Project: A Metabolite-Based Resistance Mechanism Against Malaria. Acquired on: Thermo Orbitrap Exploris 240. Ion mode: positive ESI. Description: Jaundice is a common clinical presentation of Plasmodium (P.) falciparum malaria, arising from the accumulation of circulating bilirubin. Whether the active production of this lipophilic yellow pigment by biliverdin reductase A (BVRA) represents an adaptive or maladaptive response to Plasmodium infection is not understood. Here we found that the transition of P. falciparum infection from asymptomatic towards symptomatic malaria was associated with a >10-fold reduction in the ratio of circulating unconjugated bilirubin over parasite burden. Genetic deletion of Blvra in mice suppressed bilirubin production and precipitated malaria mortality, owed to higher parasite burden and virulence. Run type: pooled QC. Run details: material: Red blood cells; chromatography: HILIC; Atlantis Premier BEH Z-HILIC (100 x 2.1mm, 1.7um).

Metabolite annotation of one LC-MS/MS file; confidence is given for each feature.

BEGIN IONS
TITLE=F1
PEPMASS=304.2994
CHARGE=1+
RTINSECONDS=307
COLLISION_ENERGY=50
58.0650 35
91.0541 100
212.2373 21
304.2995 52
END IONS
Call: Composition C21H38N+; not identified further. Likely class: Benzene and substituted derivatives.
Peak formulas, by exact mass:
58.0650 C3H8N+
91.0541 C7H7+
212.2373 C14H30N+ (loss of C7H8)
304.2995 precursor

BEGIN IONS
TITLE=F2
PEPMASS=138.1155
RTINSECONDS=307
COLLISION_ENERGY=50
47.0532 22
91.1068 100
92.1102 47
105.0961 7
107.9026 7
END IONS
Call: No confident match or formula.

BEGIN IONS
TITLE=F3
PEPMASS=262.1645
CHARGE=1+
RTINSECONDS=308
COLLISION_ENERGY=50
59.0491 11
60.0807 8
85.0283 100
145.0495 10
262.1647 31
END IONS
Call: acylcarnitine; CAR 5:0;O; C12H23NO5; [M+H]+. The places of the oxygens and of any double bond are not determined.
Peak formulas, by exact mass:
59.0491 C3H7O+
60.0807 C3H10N+
85.0283 C4H5O2+
145.0495 C6H9O4+
262.1647 precursor

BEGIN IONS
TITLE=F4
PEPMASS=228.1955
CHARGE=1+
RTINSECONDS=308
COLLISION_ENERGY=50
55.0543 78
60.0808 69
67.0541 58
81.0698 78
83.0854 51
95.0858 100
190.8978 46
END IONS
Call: Composition C13H26NO2+; not identified further.
Peak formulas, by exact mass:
55.0543 C4H7+
60.0808 C3H10N+
67.0541 C5H7+
81.0698 C6H9+
83.0854 C6H11+
95.0858 C7H11+

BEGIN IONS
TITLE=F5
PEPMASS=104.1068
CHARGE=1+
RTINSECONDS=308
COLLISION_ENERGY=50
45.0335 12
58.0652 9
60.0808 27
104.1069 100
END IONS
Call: C5H14NO, seen as [M]+; assigned to Choline, C[N+](C)(C)CCO. Likely class: Organonitrogen compounds.
Peak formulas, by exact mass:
45.0335 C2H5O+ (loss of C3H9N)
58.0652 C3H8N+ dimethyliminium
60.0808 C3H10N+ protonated trimethylamine
104.1069 precursor
Possible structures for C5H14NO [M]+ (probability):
Choline, C[N+](C)(C)CCO: 95%
something else: 5%

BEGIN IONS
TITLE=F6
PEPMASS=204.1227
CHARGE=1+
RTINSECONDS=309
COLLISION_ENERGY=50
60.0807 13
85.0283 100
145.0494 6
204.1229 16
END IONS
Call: Composition C9H18NO4+; not identified further. Likely class: Carboxylic acids and derivatives.
Peak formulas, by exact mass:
60.0807 C3H10N+
85.0283 C4H5O2+
145.0494 C6H9O4+ (loss of C3H9N)
204.1229 precursor

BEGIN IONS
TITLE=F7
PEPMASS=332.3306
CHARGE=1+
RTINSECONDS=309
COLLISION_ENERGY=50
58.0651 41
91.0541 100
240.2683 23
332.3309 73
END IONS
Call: Benzyl-dimethyl-tetradecylammonium, CCCCCCCCCCCCCC[N+](C)(C)Cc1ccccc1 or a close isomer (C23H42N, [M]+). Likely class: Benzene and substituted derivatives.
Peak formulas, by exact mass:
58.0651 C3H8N+
91.0541 C7H7+
240.2683 C16H34N+ (loss of C7H8)
332.3309 precursor
Possible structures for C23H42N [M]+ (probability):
Benzyl-dimethyl-tetradecylammonium, CCCCCCCCCCCCCC[N+](C)(C)Cc1ccccc1: 97%
something else: 3%

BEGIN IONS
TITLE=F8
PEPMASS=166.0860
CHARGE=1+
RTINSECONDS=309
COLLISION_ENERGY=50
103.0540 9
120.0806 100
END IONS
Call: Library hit: Phenylalanine; C9H11NO2; [M+H]+; NC(Cc1ccccc1)C(=O)O. Regioisomers cannot be ruled out by MS2. (Organic acids and derivatives > Carboxylic acids and derivatives).
Peak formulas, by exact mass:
103.0540 C8H7+ (loss of CH5NO2)
120.0806 C8H10N+ (loss of CH2O2)

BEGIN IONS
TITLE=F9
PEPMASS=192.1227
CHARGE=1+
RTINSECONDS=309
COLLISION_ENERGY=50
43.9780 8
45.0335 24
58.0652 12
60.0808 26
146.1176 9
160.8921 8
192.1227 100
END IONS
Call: Composition C8H18NO4+; not identified further.
Peak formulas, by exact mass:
45.0335 C2H5O+
58.0652 C3H8N+
60.0808 C3H10N+
146.1176 C7H16NO2+ (loss of CH2O2)
192.1227 precursor

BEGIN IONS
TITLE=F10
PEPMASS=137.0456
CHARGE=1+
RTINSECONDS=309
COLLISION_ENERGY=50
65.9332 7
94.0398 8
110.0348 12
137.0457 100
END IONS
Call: Ion C5H5N4O+, likely [M+H]+ of C5H4N4O; structure open.
Peak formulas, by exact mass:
94.0398 C4H4N3+ (loss of HNCO)
110.0348 C4H4N3O+ (loss of HCN)
137.0457 precursor
Possible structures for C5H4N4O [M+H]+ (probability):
Allopurinol, Oc1ncnc2n[nH]cc12: 37%
3a,6-dihydropyrazolo[4,3-d]pyrimidin-7-one, O=C1NC=NC2C=NN=C12: 7%
2-oxoimidazolidine-1,5-dicarbonitrile, N#CC1CNC(=O)N1C#N: 7%
something else: 49%

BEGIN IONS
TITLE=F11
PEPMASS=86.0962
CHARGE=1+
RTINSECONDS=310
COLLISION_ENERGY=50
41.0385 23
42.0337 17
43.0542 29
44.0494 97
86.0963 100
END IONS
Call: Composition C5H12N+; not identified further. Possibly formed in the source.
Peak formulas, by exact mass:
41.0385 C3H5+ (loss of C2H7N)
42.0337 C2H4N+ (loss of C3H8)
43.0542 C3H7+ (loss of C2H5N)
44.0494 C2H6N+ (loss of C3H6)
86.0963 precursor

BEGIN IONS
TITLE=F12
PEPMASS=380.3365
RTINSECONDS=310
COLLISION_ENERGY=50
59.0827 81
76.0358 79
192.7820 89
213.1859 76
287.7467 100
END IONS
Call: No confident match or formula.

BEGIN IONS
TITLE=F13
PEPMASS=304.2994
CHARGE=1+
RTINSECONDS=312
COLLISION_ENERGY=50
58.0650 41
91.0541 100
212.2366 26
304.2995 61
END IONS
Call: Composition C21H38N+; not identified further. Likely class: Benzene and substituted derivatives.
Peak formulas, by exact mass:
58.0650 C3H8N+
91.0541 C7H7+
212.2366 C14H30N+ (loss of C7H8)
304.2995 precursor

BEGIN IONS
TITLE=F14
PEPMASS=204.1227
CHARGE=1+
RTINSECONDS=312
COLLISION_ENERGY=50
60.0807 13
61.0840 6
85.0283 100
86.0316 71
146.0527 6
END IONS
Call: Composition C9H18NO4+; not identified further. Likely class: Fatty Acyls.
Peak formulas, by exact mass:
60.0807 C3H10N+
85.0283 C4H5O2+
Possible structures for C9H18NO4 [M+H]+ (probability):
Acetylcarnitine, CC(=O)OC(CC(=O)O)C[N+](C)(C)C: 30%
something else: 70%

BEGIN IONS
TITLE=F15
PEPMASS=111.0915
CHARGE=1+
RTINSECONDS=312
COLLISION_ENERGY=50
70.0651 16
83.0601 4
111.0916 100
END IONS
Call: Composition C6H11N2+; not identified further.
Peak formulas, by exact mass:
70.0651 C4H8N+ (loss of C2H3N)
83.0601 C4H7N2+ (loss of C2H4)
111.0916 precursor

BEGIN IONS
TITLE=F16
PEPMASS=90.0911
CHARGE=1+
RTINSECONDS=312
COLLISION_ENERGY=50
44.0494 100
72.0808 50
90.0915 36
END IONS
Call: Ion C4H12NO+, likely [M+H]+ of C4H11NO; structure open. Likely class: Organonitrogen compounds.
Peak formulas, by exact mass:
44.0494 C2H6N+ (loss of C2H6O)
72.0808 C4H10N+ (loss of H2O)
90.0915 precursor
Possible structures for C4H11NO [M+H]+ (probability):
2-(ethylamino)ethanol, CCNCCO: 27%
Dimethylethanolamine, CN(C)CCO: 25%
3-(methylamino)propan-1-ol, CNCCCO: 5%
something else: 43%

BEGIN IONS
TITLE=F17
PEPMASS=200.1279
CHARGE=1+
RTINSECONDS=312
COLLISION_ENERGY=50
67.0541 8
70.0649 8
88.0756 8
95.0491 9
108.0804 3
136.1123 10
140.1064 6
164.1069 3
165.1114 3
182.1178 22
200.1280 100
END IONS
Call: Ion C10H18NO3+, likely [M+H]+ of C10H17NO3; structure open.
Peak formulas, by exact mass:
67.0541 C5H7+
70.0649 C4H8N+
88.0756 C4H10NO+
95.0491 C6H7O+
108.0804 C7H10N+ (loss of C3H8O3)
136.1123 C9H14N+ (loss of CH2O2 + H2O)
140.1064 C8H14NO+ (loss of C2H4O2)
164.1069 C10H14NO+ (loss of 2 H2O)
182.1178 C10H16NO2+ (loss of H2O)
200.1280 precursor

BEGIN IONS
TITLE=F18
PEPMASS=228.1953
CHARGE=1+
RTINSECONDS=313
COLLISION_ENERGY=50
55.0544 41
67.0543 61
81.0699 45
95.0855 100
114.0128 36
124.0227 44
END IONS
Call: Composition C13H26NO2+; not identified further.
Peak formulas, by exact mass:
55.0544 C4H7+
67.0543 C5H7+
81.0699 C6H9+
95.0855 C7H11+

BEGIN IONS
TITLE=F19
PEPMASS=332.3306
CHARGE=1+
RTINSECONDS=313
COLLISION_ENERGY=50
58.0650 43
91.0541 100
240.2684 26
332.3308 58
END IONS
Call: Benzyl-dimethyl-tetradecylammonium, CCCCCCCCCCCCCC[N+](C)(C)Cc1ccccc1 or a close isomer (C23H42N, [M]+). Likely class: Benzene and substituted derivatives.
Peak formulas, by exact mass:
58.0650 C3H8N+
91.0541 C7H7+
240.2684 C16H34N+ (loss of C7H8)
332.3308 precursor
Possible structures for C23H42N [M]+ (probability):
Benzyl-dimethyl-tetradecylammonium, CCCCCCCCCCCCCC[N+](C)(C)Cc1ccccc1: 97%
something else: 3%

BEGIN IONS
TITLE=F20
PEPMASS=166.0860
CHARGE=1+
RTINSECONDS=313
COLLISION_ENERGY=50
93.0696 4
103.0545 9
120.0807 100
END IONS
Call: C9H11NO2, seen as [M+H]+; assigned to Phenylalanine, NC(Cc1ccccc1)C(=O)O. Likely class: Carboxylic acids and derivatives.
Peak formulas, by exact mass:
93.0696 C7H9+ (piece *Cc1ccccc1)
103.0545 C8H7+ (loss of CH5NO2)
120.0807 C8H10N+ phenylalanine immonium
Possible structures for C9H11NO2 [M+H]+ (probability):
Phenylalanine, NC(Cc1ccccc1)C(=O)O: 94%
something else: 6%

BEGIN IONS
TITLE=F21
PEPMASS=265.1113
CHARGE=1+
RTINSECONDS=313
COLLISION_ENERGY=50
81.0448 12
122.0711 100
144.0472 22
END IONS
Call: Composition C12H17N4OS+; not identified further. Likely class: Diazines.
Peak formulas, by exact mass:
81.0448 C4H5N2+
122.0711 C6H8N3+
144.0472 C6H10NOS+

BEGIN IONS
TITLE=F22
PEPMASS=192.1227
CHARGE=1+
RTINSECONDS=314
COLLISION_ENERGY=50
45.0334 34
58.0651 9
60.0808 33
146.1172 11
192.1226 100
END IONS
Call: Composition C8H18NO4+; not identified further.
Peak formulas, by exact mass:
45.0334 C2H5O+
58.0651 C3H8N+
60.0808 C3H10N+
146.1172 C7H16NO2+ (loss of CH2O2)
192.1226 precursor

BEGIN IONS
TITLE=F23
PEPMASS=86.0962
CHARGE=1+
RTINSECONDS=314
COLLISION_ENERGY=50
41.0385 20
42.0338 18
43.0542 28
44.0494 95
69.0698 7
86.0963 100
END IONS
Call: Composition C5H12N+; not identified further. Possibly formed in the source.
Peak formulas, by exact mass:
41.0385 C3H5+ (loss of C2H7N)
42.0338 C2H4N+ (loss of C3H8)
43.0542 C3H7+ (loss of C2H5N)
44.0494 C2H6N+ (loss of C3H6)
69.0698 C5H9+ (loss of NH3)
86.0963 precursor

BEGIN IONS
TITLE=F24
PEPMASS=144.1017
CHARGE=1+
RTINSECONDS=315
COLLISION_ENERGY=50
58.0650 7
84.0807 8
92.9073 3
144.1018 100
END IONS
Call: Composition C7H14NO2+; not identified further.
Peak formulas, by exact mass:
58.0650 C3H8N+ (loss of C4H6O2)
84.0807 C5H10N+ (loss of C2H4O2)
144.1018 precursor

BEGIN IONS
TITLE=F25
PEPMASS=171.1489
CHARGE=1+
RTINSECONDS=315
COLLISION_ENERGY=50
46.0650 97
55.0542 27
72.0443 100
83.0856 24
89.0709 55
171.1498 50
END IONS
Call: C9H18N2O, seen as [M+H]+; assigned to 3-Cyclohexyl-1,1-dimethylurea, CN(C)C(=O)NC1CCCCC1. Likely class: Organic carbonic acids and derivatives.
Peak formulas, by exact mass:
46.0650 C2H8N+
55.0542 C4H7+
72.0443 C3H6NO+ (loss of C6H13N)
83.0856 C6H11+ (piece *C1CCCCC1)
89.0709 C3H9N2O+ (loss of C6H10)
171.1498 precursor
Possible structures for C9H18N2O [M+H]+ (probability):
3-Cyclohexyl-1,1-dimethylurea, CN(C)C(=O)NC1CCCCC1: 92%
something else: 8%

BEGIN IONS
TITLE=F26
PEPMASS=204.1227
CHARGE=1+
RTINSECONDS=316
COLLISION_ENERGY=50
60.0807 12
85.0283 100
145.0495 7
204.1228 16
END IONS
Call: C9H17NO4, seen as [M+H]+. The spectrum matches Acetylcarnitine, CC(=O)OC(CC(=O)[O-])C[N+](C)(C)C (MSI level 2). Lipid shorthand: CAR 2:0. Compound class: Lipids and lipid-like molecules > Fatty Acyls.
Peak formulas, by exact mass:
60.0807 C3H10N+ protonated trimethylamine
85.0283 C4H5O2+ acylcarnitine marker
145.0495 C6H9O4+ (loss of C3H9N)
204.1228 precursor

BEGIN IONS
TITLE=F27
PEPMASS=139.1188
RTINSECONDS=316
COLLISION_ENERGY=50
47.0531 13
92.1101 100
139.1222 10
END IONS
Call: No confident match or formula.

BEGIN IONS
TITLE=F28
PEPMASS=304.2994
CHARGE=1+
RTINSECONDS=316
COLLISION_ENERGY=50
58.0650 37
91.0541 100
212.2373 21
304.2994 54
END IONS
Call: Composition C21H38N+; not identified further. Likely class: Benzene and substituted derivatives.
Peak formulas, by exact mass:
58.0650 C3H8N+
91.0541 C7H7+
212.2373 C14H30N+ (loss of C7H8)
304.2994 precursor

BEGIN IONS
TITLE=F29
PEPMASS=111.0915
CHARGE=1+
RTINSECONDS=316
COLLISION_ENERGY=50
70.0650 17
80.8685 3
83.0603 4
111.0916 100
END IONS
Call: Composition C6H11N2+; not identified further.
Peak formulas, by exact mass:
70.0650 C4H8N+ (loss of C2H3N)
83.0603 C4H7N2+ (loss of C2H4)
111.0916 precursor
